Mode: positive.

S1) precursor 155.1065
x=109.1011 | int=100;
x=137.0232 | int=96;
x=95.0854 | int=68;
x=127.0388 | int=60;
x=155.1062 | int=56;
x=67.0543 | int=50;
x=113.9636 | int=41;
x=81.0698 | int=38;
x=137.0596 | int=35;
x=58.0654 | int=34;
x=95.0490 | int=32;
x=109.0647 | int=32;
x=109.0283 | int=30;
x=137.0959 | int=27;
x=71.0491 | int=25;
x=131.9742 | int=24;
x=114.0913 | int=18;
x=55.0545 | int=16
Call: Composition C9H15O2+; not identified further. (p = 1.00). Retention 5.3 min.
Peak formulas, by exact mass: 55.0545 C4H7+ loss of C5H8O2 | 67.0543 C5H7+ loss of C4H8O2 | 71.0491 C4H7O+ loss of C5H8O | 81.0698 C6H9+ loss of C3H6O2 | 95.0490 C6H7O+ loss of C3H8O | 95.0854 C7H11+ loss of C2H4O2 | 109.0647 C7H9O+ loss of C2H6O | 109.1011 C8H13+ loss of CH2O2 | 137.0959 C9H13O+ loss of H2O | 155.1062 C9H15O2+ precursor

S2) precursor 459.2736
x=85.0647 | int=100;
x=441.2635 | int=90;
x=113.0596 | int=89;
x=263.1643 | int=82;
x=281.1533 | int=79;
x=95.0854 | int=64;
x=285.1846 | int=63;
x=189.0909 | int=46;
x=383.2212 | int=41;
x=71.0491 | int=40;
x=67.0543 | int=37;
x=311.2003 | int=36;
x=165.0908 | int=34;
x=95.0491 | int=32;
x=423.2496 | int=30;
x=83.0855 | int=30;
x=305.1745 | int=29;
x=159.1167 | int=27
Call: Composition C27H39O6+; not identified further. (p = 0.98). Retention 5.3 min.
Peak formulas, by exact mass: 67.0543 C5H7+ | 71.0491 C4H7O+ | 83.0855 C6H11+ | 85.0647 C5H9O+ | 95.0491 C6H7O+ | 95.0854 C7H11+ | 113.0596 C6H9O2+ | 159.1167 C12H15+ | 165.0908 C10H13O2+ | 189.0909 C12H13O2+ | 263.1643 C16H23O3+ loss of C11H16O3 | 281.1533 C19H21O2+ loss of C8H18O4 | 285.1846 C19H25O2+ loss of C8H14O4 | 305.1745 C18H25O4+ loss of C9H14O2 | 311.2003 C21H27O2+ loss of C6H12O4 | 383.2212 C24H31O4+ loss of C3H8O2 | 441.2635 C27H37O5+ loss of H2O

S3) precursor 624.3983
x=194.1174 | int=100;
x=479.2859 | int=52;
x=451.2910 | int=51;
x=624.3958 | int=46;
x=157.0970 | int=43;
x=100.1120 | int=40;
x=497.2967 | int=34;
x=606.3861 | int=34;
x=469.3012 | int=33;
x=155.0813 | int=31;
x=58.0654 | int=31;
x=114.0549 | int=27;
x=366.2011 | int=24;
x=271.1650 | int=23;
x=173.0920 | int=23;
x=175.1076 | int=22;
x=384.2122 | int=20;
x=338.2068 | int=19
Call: Ion C31H54N5O8+, likely [M+H]+ of C31H53N5O8; structure open. (p = 0.97). Retention 5.3 min.
Peak formulas, by exact mass: 58.0654 C3H8N+ | 100.1120 C6H14N+ | 114.0549 C5H8NO2+ | 155.0813 C7H11N2O2+ | 157.0970 C7H13N2O2+ | 173.0920 C7H13N2O3+ | 175.1076 C7H15N2O3+ | 194.1174 C11H16NO2+ | 271.1650 C13H23N2O4+ | 338.2068 C17H28N3O4+ | 366.2011 C18H28N3O5+ | 384.2122 C18H30N3O6+ | 451.2910 C23H39N4O5+ loss of C8H15NO3 | 469.3012 C23H41N4O6+ loss of C8H13NO2 | 479.2859 C24H39N4O6+ loss of C7H15NO2 | 497.2967 C24H41N4O7+ loss of C7H13NO | 606.3861 C31H52N5O7+ loss of H2O | 624.3958 C31H54N5O8+ precursor

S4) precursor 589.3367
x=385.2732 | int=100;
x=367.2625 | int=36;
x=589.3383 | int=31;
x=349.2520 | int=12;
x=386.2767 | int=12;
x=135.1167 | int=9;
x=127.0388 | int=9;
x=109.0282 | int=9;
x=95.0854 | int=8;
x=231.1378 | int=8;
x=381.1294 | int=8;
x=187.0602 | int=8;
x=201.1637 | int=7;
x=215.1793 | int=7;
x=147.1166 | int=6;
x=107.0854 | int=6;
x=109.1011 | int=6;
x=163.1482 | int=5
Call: Ion C33H49O9+, likely [M+H]+ of C33H48O9; structure open. (p = 0.91). Retention 5.3 min.
Peak formulas, by exact mass: 95.0854 C7H11+ | 107.0854 C8H11+ | 109.0282 C6H5O2+ | 109.1011 C8H13+ | 127.0388 C6H7O3+ | 135.1167 C10H15+ | 147.1166 C11H15+ | 163.1482 C12H19+ | 187.0602 C8H11O5+ | 201.1637 C15H21+ | 215.1793 C16H23+ | 231.1378 C15H19O2+ | 349.2520 C25H33O+ | 367.2625 C25H35O2+ | 385.2732 C25H37O3+ | 589.3383 C33H49O9+ precursor

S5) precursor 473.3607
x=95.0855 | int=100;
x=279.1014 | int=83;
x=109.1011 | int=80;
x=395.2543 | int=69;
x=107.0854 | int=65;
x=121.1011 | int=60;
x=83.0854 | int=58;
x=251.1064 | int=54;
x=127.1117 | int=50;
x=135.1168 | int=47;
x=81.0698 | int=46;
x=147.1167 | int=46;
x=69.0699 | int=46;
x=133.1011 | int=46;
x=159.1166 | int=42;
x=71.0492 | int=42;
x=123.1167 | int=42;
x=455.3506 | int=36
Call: Composition C30H49O4+; not identified further. (p = 0.97). Retention 5.3 min.
Peak formulas, by exact mass: 69.0699 C5H9+ | 71.0492 C4H7O+ | 81.0698 C6H9+ | 83.0854 C6H11+ | 95.0855 C7H11+ | 107.0854 C8H11+ | 109.1011 C8H13+ | 121.1011 C9H13+ | 123.1167 C9H15+ | 127.1117 C8H15O+ | 133.1011 C10H13+ | 135.1168 C10H15+ | 147.1167 C11H15+ | 159.1166 C12H15+ | 455.3506 C30H47O3+ loss of H2O

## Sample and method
Species: Alternaria
MS platform: Q Exactive
Preparation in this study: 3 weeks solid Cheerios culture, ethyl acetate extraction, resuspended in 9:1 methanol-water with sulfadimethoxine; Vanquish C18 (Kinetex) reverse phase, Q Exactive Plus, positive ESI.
Sample: material: fungal culture extract; time: 3 weeks; method: C18 reverse phase, positive ESI, Q Exactive; extract: ethyl acetate
Title: Chemical and Genetic Fungal Diversity
